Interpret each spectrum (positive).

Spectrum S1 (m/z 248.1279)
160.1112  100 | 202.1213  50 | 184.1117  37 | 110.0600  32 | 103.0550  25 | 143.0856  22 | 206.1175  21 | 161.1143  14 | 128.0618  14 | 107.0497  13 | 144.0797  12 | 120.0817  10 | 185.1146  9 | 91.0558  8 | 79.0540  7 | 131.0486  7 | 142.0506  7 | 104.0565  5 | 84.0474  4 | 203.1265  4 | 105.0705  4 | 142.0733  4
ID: C14H18NO3+; most likely C14H17NO3 as [M+H]+. No structure assigned. Class: Carboxylic acids and derivatives. (p = 0.95). Eluted at 286 s.
Fragment ions: 206.1175 C12H16NO2+ loss of C2H2O; 184.1117 C13H14N+ loss of CH2O2 + H2O; 160.1112 C11H14N+ loss of C3H4O3; 143.0856 C11H11+; 142.0506 C6H8NO3+; 131.0486 C9H7O+; 128.0618 C10H8+•; 120.0817 C8H10N+; 110.0600 C6H8NO+; 107.0497 C7H7O+; 103.0550 C8H7+; 79.0540 C6H7+
Structure candidates for C14H17NO3 [M+H]+, most likely first: 44% 2-(4-oxopent-2-en-2-ylamino)-3-phenylpropanoic acid, CC(=O)C=C(C)NC(Cc1ccccc1)C(=O)O; 56% other

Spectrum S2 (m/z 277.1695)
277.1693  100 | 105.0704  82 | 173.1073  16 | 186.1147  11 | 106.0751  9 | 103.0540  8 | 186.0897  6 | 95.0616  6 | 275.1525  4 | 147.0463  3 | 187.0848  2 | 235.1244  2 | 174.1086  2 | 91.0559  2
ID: Ion formula C19H21N2+; adduct and structure open. (p = 0.99). Eluted at 290 s.
Fragment ions: 277.1693 C19H21N2+ (precursor); 186.1147 C12H14N2+•; 173.1073 C11H13N2+; 105.0704 C8H9+; 103.0540 C8H7+

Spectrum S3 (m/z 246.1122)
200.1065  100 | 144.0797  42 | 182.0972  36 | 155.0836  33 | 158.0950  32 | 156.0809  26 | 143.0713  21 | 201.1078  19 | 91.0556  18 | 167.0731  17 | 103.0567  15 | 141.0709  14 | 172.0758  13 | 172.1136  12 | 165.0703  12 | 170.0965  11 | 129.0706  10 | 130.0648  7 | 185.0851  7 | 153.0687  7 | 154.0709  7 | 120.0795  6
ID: Ion formula C14H16NO3+; adduct and structure open. (p = 0.98). Eluted at 290 s.
Fragment ions: 200.1065 C13H14NO+ loss of CH2O2; 182.0972 C13H12N+ loss of CH2O2 + H2O; 172.0758 C11H10NO+ loss of C3H6O2; 170.0965 C12H12N+ loss of C2H4O3; 167.0731 C12H9N+•; 165.0703 C13H9+ loss of CH7NO3; 156.0809 C11H10N+ loss of C3H6O3; 143.0713 C7H11O3+; 130.0648 C9H8N+; 129.0706 C10H9+

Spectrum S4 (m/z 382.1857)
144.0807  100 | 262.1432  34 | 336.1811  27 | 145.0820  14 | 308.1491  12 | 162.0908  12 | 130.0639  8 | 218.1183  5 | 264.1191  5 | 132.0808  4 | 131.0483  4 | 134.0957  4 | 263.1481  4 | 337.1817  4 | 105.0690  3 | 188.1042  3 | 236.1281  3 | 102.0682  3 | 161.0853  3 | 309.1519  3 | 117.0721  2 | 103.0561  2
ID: Ion formula C19H28NO7+; adduct and structure open. (p = 0.98). Eluted at 295 s.
Fragment ions: 336.1811 C18H26NO5+ loss of CH2O2; 308.1491 C16H22NO5+ loss of C3H6O2; 262.1432 C15H20NO3+; 218.1183 C13H16NO2+; 162.0908 C10H12NO+; 144.0807 C10H10N+; 134.0957 C9H12N+; 132.0808 C9H10N+; 131.0483 C9H7O+

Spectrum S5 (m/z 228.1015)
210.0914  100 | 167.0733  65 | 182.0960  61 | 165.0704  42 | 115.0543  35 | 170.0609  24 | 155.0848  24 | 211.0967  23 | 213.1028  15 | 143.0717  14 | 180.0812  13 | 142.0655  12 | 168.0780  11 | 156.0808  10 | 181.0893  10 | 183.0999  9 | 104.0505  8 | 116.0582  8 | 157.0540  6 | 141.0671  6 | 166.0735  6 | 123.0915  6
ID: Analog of 2-hydroxy-1-phenyl-5,6,7,8-tetrahydropyrrolizin-3-one (O=C1C(=O)N2CCCC2C1c1ccccc1); mass difference +12.0000, +C. 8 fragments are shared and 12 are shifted. Likely C14H13NO2, observed as [M+H]+. The link is tentative. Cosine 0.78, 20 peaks. Eluted at 296 s.
Fragment ions: 210.0914 C14H12NO+ loss of H2O; 182.0960 C13H12N+ loss of CH2O2; 181.0893 C13H11N+•; 180.0812 C13H10N+ loss of CH4O2; 170.0609 C11H8NO+ loss of C3H6O; 167.0733 C12H9N+•; 165.0704 C13H9+ loss of CH5NO2; 156.0808 C11H10N+ loss of C3H4O2; 142.0655 C10H8N+ loss of C4H6O2; 115.0543 C9H7+

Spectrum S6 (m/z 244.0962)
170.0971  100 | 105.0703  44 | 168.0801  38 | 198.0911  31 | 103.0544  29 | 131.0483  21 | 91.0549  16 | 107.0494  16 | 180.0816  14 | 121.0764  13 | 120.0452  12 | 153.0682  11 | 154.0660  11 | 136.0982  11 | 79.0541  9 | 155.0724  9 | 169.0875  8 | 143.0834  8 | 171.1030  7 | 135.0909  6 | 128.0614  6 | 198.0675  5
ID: C14H14NO3+; most likely C14H13NO3 as [M+H]+. No structure assigned. (p = 0.98). Eluted at 300 s.
Fragment ions: 198.0911 C13H12NO+ loss of CH2O2; 180.0816 C13H10N+ loss of CH2O2 + H2O; 170.0971 C12H12N+ loss of C2H2O3; 168.0801 C12H10N+ loss of C2H4O3; 154.0660 C11H8N+ loss of C3H6O3; 131.0483 C9H7O+; 120.0452 C7H6NO+; 107.0494 C7H7O+; 105.0703 C8H9+; 103.0544 C8H7+; 91.0549 C7H7+; 79.0541 C6H7+
Structure candidates for C14H13NO3 [M+H]+, most likely first: 49% 2-(2-formylpyrrol-1-yl)-3-phenylpropanoic acid, O=Cc1cccn1C(Cc1ccccc1)C(=O)O; 51% other

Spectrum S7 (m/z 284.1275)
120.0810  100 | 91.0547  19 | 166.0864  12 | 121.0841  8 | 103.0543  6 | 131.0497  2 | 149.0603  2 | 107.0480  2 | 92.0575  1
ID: Level 2: C17H17NO3 | [M+H]+ | O=C(Cc1ccccc1)NC(Cc1ccccc1)C(=O)O. Compound class: Organic acids and derivatives > Carboxylic acids and derivatives. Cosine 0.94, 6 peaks. Eluted at 303 s.
Fragment ions: 166.0864 C9H12NO2+ (piece *NC(Cc1ccccc1)C(=O)O); 149.0603 C9H9O2+ (piece *C(Cc1ccccc1)C(=O)O); 131.0497 C9H7O+; 120.0810 C8H10N+ phenylalanine immonium; 103.0543 C8H7+; 91.0547 C7H7+ benzyl/tropylium

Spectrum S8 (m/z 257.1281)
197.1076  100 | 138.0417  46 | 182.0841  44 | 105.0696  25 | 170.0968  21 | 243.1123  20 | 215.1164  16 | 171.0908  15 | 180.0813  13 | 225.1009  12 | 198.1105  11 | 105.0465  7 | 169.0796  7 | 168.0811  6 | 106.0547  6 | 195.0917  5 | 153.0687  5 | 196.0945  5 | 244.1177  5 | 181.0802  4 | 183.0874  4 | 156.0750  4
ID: Ion formula C15H17N2O2+; adduct and structure open. (p = 1.00). Eluted at 306 s.
Fragment ions: 243.1123 C14H15N2O2+ loss of CH2; 197.1076 C13H13N2+ loss of C2H4O2; 195.0917 C13H11N2+ loss of C2H6O2; 182.0841 C12H10N2+•; 180.0813 C13H10N+ loss of C2H7NO2; 171.0908 C11H11N2+ loss of C4H6O2; 170.0968 C12H12N+ loss of C3H5NO2; 168.0811 C12H10N+ loss of C3H7NO2; 138.0417 C6H6N2O2+•; 105.0696 C8H9+

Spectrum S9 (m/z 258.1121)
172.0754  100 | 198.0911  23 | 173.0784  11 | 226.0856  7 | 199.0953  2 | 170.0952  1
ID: Best ion formula, uncertain: C15H16NO3+. (p = 0.58). Eluted at 309 s.
Fragment ions: 226.0856 C14H12NO2+ loss of CH4O; 198.0911 C13H12NO+ loss of C2H4O2; 172.0754 C11H10NO+ loss of C4H6O2

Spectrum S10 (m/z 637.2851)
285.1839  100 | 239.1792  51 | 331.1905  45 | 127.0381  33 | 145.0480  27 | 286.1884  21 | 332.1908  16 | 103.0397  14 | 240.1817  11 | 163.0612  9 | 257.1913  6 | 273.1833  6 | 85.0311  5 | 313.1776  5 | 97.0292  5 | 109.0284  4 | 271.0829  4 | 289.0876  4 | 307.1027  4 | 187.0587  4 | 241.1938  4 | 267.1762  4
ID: Unassigned. Eluted at 313 s.

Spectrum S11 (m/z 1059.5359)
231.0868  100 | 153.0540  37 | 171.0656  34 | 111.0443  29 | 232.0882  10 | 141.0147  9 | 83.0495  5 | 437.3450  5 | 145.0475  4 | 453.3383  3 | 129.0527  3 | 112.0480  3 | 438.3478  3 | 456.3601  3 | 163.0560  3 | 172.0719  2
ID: Ion formula C52H83O22+; adduct and structure open. Class: Prenol lipids. (p = 0.99). Eluted at 318 s.
Fragment ions: 231.0868 C10H15O6+; 171.0656 C8H11O4+; 153.0540 C8H9O3+; 111.0443 C6H7O2+; 83.0495 C5H7O+

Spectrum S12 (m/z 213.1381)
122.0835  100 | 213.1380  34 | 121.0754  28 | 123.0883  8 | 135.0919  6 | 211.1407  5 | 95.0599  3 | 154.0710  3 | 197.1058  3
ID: C14H17N2+; most likely C14H16N2 as [M+H]+. No structure assigned. (p = 0.99). Eluted at 339 s.
Fragment ions: 213.1380 C14H17N2+ (precursor); 135.0919 C8H11N2+ loss of C6H6; 122.0835 C7H10N2+•; 121.0754 C7H9N2+ loss of C7H8
Structure candidates for C14H16N2 [M+H]+, most likely first: 9% 3,5-dimethyl-2-(2-phenylethyl)pyrazine, Cc1cnc(CCc2ccccc2)c(C)n1; 3% 2,5-dimethyl-3-(2-phenylethyl)pyrazine, Cc1cnc(C)c(CCc2ccccc2)n1 (in silico); 88% other

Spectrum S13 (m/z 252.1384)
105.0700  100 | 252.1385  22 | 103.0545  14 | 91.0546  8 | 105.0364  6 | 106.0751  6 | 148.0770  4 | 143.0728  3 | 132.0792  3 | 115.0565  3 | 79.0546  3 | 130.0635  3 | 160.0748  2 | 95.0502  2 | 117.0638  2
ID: Ion formula C17H18NO+; adduct and structure open. (p = 0.99). Eluted at 346 s.
Fragment ions: 252.1385 C17H18NO+ (precursor); 105.0700 C8H9+; 103.0545 C8H7+; 91.0546 C7H7+

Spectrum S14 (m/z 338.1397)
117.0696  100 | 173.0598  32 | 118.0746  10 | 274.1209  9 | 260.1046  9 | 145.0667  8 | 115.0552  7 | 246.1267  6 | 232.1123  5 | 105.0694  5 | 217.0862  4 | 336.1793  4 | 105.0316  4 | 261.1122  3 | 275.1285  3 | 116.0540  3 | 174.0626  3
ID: Ion formula C20H20NO4+; adduct and structure open. (p = 1.00). Eluted at 354 s.
Fragment ions: 246.1267 C18H16N+ loss of C2H4O4; 232.1123 C17H14N+; 217.0862 C13H13O3+; 173.0598 C11H9O2+; 117.0696 C9H9+; 115.0552 C9H7+; 105.0694 C8H9+

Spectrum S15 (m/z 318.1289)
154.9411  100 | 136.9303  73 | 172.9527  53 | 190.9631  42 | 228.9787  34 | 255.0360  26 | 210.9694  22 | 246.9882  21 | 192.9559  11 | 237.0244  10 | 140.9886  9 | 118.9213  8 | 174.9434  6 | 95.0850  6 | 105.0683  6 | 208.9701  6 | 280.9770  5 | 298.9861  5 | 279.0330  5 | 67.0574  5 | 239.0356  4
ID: No annotation. Eluted at 393 s.

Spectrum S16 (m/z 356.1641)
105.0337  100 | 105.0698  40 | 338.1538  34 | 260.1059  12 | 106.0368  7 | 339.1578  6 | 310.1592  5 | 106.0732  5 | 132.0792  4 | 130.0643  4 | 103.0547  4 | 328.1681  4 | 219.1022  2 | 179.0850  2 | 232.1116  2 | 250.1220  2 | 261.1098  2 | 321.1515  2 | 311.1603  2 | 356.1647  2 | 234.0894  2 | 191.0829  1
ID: C24H22NO2+; most likely C24H21NO2 as [M+H]+. No structure assigned. (p = 0.92). Eluted at 399 s.
Fragment ions: 356.1647 C24H22NO2+ (precursor); 338.1538 C24H20NO+ loss of H2O; 310.1592 C23H20N+ loss of CH2O2; 260.1059 C18H14NO+ loss of C6H8O; 130.0643 C9H8N+; 105.0698 C8H9+; 105.0337 C7H5O+

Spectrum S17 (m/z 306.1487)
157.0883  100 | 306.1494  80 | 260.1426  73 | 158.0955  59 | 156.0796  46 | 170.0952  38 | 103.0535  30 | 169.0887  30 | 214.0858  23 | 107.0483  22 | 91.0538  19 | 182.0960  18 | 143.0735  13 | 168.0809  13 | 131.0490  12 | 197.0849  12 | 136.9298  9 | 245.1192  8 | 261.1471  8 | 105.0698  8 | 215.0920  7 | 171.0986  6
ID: C20H20NO2+; most likely C20H19NO2 as [M+H]+. No structure assigned. (p = 0.95). Eluted at 402 s.
Fragment ions: 306.1494 C20H20NO2+ (precursor); 260.1426 C19H18N+ loss of CH2O2; 214.0858 C13H12NO2+ loss of C7H8; 182.0960 C13H12N+; 169.0887 C12H11N+•; 168.0809 C12H10N+; 158.0955 C11H12N+; 157.0883 C11H11N+•; 143.0735 C10H9N+•; 131.0490 C9H7O+; 107.0483 C7H7O+; 105.0698 C8H9+; 103.0535 C8H7+; 91.0538 C7H7+
Structure candidates for C20H19NO2 [M+H]+, most likely first: 45% 2-(2-methyl-5-phenylpyrrol-1-yl)-3-phenylpropanoic acid, Cc1ccc(-c2ccccc2)n1C(Cc1ccccc1)C(=O)O; 55% other

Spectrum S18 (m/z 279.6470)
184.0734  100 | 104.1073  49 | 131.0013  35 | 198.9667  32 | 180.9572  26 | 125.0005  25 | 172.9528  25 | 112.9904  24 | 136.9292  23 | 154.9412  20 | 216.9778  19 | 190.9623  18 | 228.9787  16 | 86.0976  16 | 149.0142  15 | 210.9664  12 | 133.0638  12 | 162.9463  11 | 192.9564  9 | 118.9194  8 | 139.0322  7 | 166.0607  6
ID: No annotation. Eluted at 410 s.

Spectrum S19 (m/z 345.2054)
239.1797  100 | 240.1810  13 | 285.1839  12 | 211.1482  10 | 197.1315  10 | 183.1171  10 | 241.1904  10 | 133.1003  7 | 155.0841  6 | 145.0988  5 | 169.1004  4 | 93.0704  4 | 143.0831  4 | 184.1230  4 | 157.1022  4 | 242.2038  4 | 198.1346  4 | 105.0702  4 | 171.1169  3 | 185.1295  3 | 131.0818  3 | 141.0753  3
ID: Ion formula C21H29O4+; adduct and structure open. (p = 0.98). Eluted at 416 s.
Fragment ions: 285.1839 C19H25O2+ loss of C2H4O2; 239.1797 C18H23+; 211.1482 C16H19+; 183.1171 C14H15+; 169.1004 C13H13+; 133.1003 C10H13+; 93.0704 C7H9+

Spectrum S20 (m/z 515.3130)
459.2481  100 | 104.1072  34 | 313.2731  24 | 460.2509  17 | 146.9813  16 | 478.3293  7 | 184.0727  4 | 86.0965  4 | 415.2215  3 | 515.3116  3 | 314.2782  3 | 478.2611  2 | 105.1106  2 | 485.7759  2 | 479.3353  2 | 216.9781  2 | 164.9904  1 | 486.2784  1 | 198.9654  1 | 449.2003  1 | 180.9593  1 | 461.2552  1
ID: No confident match or formula. Eluted at 421 s.

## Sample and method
Source given for the study: food metagenome
Instrument: maXis
Material: peanut
Method: dilution 5x
Title: GFOP - subsets - Qemistree
Accession: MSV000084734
